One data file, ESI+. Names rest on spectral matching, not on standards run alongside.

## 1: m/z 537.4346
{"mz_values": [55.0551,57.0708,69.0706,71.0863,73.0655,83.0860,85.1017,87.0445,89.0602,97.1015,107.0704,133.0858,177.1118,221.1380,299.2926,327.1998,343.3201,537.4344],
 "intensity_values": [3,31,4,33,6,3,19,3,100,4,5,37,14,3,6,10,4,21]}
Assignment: Likely formula C29H60O8 ([M+H]+, ion C29H61O8+). RT = 45.5 min.
Structure candidates for C29H60O8 [M+H]+, most likely first: CCCCCCCCCCCCCCCOCCOCCOCCOCCOCCOCCOCCO 0.47; CC(C)CCCC(C)CCCC(C)CCOCCOCCOCCOCCOCCOCCOCCO 0.04; none of these 0.49
Peak assignments: 57.0708 C4H9+; 71.0863 C5H11+; 73.0655 C4H9O+; 85.1017 C6H13+; 107.0704 C4H11O3+; 537.4344 C29H61O8+ (precursor)

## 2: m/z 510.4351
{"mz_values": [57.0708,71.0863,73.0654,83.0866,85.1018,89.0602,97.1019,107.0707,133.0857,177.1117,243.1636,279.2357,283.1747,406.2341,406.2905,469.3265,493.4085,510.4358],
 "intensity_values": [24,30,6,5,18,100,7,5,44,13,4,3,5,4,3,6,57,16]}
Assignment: Likely formula C27H56O7 ([M+NH4]+, ion C27H60NO7+). RT = 45.8 min.
Structure candidates for C27H56O7 [M+NH4]+, most likely first: CCCCCCCCCCCCCCCOCCOCCOCCOCCOCCOCCO 0.57; none of these 0.43
Peak assignments: 57.0708 C4H9+; 71.0863 C5H11+; 73.0654 C4H9O+; 83.0866 C6H11+; 85.1018 C6H13+; 97.1019 C7H13+; 107.0707 C4H11O3+; 510.4358 C27H60NO7+ (precursor)

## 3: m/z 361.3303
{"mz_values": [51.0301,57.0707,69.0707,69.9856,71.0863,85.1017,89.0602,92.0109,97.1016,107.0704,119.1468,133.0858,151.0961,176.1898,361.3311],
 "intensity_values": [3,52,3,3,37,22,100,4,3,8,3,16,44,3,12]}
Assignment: Likely formula C21H44O4 ([M+H]+, ion C21H45O4+). RT = 46.1 min.
Structure candidates for C21H44O4 [M+H]+, most likely first: 2-[2-(2-pentadecoxyethoxy)ethoxy]ethanol, CCCCCCCCCCCCCCCOCCOCCOCCO 0.60; none of these 0.40
Peak assignments: 57.0707 C4H9+; 71.0863 C5H11+; 85.1017 C6H13+; 107.0704 C4H11O3+; 151.0961 C6H15O4+; 361.3311 C21H45O4+ (precursor)

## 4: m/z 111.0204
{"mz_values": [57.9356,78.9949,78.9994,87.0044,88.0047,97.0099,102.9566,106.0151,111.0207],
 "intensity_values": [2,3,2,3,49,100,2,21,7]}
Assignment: Unassigned. RT = 46.7 min

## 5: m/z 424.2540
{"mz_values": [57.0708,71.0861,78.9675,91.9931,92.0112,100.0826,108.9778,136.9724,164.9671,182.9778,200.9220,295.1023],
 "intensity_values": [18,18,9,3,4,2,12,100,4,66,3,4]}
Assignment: Likely formula C20H38O4S2 ([M+NH4]+, ion C20H42NO4S2+). RT = 47.0 min.
Structure candidates for C20H38O4S2 [M+NH4]+, most likely first: CCCCC(CC)COC(=O)CSSCC(=O)OCC(CC)CCCC 0.21; CC(C)CCCCCOC(=O)CSSCC(=O)OCCCCCC(C)C 0.07; octyl 2-[(2-octoxy-2-oxoethyl)disulfanyl]acetate, CCCCCCCCOC(=O)CSSCC(=O)OCCCCCCCC 0.04; CCCCCC(CC)OC(=O)CSSCC(=O)OC(CC)CCCCC 0.04; none of these 0.64
Peak assignments: 57.0708 C4H9+; 71.0861 C5H11+; 78.9675 CH3S2+; 108.9778 C2H5OS2+; 136.9724 C3H5O2S2+; 164.9671 C4H5O3S2+; 182.9778 C4H7O4S2+

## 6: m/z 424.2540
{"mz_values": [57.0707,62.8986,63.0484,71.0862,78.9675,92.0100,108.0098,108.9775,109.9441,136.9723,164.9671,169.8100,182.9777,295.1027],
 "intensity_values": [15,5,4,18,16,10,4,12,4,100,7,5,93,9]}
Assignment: Likely formula C20H38O4S2 ([M+NH4]+, ion C20H42NO4S2+). RT = 47.4 min.
Structure candidates for C20H38O4S2 [M+NH4]+, most likely first: CCCCC(CC)COC(=O)CSSCC(=O)OCC(CC)CCCC 0.21; CC(C)CCCCCOC(=O)CSSCC(=O)OCCCCCC(C)C 0.07; octyl 2-[(2-octoxy-2-oxoethyl)disulfanyl]acetate, CCCCCCCCOC(=O)CSSCC(=O)OCCCCCCCC 0.04; CCCCCC(CC)OC(=O)CSSCC(=O)OC(CC)CCCCC 0.04; none of these 0.64
Peak assignments: 57.0707 C4H9+; 71.0862 C5H11+; 78.9675 CH3S2+; 108.9775 C2H5OS2+; 136.9723 C3H5O2S2+; 164.9671 C4H5O3S2+; 182.9777 C4H7O4S2+

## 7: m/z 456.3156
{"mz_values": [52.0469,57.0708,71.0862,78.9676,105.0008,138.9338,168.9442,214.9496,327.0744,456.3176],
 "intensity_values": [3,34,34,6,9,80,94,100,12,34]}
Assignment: No annotation. RT = 48.3 min

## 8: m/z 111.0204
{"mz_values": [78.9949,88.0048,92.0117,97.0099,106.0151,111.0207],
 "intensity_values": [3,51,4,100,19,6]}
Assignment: No annotation. RT = 49.0 min

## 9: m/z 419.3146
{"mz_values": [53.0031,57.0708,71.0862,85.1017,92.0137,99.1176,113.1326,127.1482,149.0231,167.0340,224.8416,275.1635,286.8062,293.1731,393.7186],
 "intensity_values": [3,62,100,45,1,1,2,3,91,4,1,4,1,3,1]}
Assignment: Putatively Diisononyl phthalate (C26H42O4, [M+H]+): C(CCCCC(C)C)COC(=O)c1ccccc1C(=O)OCCCCCCC(C)C Isomers are not excluded. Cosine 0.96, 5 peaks. RT = 49.9 min.
Peak assignments: 57.0708 C4H9+; 71.0862 C5H11+; 85.1017 C6H13+; 149.0231 C8H5O3+

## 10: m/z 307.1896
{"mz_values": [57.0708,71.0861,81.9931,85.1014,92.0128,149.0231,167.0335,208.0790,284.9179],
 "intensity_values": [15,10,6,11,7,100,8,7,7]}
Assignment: Likely formula C18H26O4 ([M+H]+, ion C18H27O4+). RT = 52.0 min.
Peak assignments: 57.0708 C4H9+; 71.0861 C5H11+; 85.1014 C6H13+; 149.0231 C8H5O3+ (loss of C10H22O); 167.0335 C8H7O4+ (loss of C10H20)

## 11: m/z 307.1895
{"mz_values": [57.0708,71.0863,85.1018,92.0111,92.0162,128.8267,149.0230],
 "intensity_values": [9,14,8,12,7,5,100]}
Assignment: Likely formula C18H26O4 ([M+H]+, ion C18H27O4+). Class: Benzene and substituted derivatives. RT = 52.2 min.
Peak assignments: 57.0708 C4H9+; 71.0863 C5H11+; 85.1018 C6H13+; 149.0230 C8H5O3+ (loss of C10H22O)

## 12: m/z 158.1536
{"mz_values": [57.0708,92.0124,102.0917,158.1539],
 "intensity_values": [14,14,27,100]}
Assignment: Likely formula C9H19NO ([M+H]+, ion C9H20NO+). RT = 52.4 min.
Structure candidates for C9H19NO [M+H]+, most likely first: N-tert-butyl-2,2-dimethylpropanamide, CC(C)(C)NC(=O)C(C)(C)C 0.12; N,N-dibutylformamide, CCCCN(C=O)CCCC 0.05; none of these 0.83
Peak assignments: 57.0708 C4H9+ (loss of C5H11NO); 102.0917 C5H12NO+ (loss of C4H8); 158.1539 C9H20NO+ (precursor)

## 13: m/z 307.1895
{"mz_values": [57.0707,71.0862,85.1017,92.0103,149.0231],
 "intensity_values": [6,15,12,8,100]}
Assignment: Likely formula C18H26O4 ([M+H]+, ion C18H27O4+). RT = 52.5 min.
Peak assignments: 57.0707 C4H9+; 71.0862 C5H11+; 85.1017 C6H13+; 149.0231 C8H5O3+ (loss of C10H22O)

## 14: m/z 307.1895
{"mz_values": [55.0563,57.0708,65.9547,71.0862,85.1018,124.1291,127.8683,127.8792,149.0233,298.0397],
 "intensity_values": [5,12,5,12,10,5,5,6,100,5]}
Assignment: Likely formula C18H26O4 ([M+H]+, ion C18H27O4+). RT = 52.7 min.
Peak assignments: 57.0708 C4H9+; 71.0862 C5H11+; 85.1018 C6H13+; 149.0233 C8H5O3+ (loss of C10H22O)

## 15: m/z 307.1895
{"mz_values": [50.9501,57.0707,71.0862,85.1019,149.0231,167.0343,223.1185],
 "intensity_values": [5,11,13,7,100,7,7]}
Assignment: Likely formula C18H26O4 ([M+H]+, ion C18H27O4+). RT = 52.9 min.
Peak assignments: 57.0707 C4H9+; 71.0862 C5H11+; 85.1019 C6H13+; 149.0231 C8H5O3+ (loss of C10H22O); 167.0343 C8H7O4+ (loss of C10H20)

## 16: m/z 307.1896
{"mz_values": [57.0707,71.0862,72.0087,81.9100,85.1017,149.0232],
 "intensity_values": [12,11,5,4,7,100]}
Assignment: Likely formula C18H26O4 ([M+H]+, ion C18H27O4+). Class: Benzene and substituted derivatives. RT = 53.1 min.
Peak assignments: 57.0707 C4H9+; 71.0862 C5H11+; 85.1017 C6H13+; 149.0232 C8H5O3+ (loss of C10H22O)

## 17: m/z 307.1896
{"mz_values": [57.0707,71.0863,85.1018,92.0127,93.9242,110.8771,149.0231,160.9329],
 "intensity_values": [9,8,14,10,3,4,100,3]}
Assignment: Likely formula C18H26O4 ([M+H]+, ion C18H27O4+). Class: Benzene and substituted derivatives. RT = 53.3 min.
Peak assignments: 57.0707 C4H9+; 71.0863 C5H11+; 85.1018 C6H13+; 149.0231 C8H5O3+ (loss of C10H22O)

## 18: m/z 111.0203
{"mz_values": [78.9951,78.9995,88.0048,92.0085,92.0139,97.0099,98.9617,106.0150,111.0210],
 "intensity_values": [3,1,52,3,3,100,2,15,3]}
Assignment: Not annotated. RT = 53.4 min

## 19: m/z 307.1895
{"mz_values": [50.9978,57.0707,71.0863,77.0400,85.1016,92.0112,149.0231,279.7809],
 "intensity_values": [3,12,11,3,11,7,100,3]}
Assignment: Likely formula C18H26O4 ([M+H]+, ion C18H27O4+). RT = 53.5 min.
Peak assignments: 57.0707 C4H9+; 71.0863 C5H11+; 85.1016 C6H13+; 149.0231 C8H5O3+ (loss of C10H22O)

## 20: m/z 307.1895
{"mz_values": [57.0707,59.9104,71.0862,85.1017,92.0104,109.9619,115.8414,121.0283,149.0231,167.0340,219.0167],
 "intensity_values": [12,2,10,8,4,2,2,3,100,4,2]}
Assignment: Likely formula C18H26O4 ([M+H]+, ion C18H27O4+). RT = 53.7 min.
Peak assignments: 57.0707 C4H9+; 71.0862 C5H11+; 85.1017 C6H13+; 149.0231 C8H5O3+ (loss of C10H22O); 167.0340 C8H7O4+ (loss of C10H20)

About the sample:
Acquired on: Q Exactive
This injection: method: iterative inclusion list acquisition; material: sewage sludge
Title: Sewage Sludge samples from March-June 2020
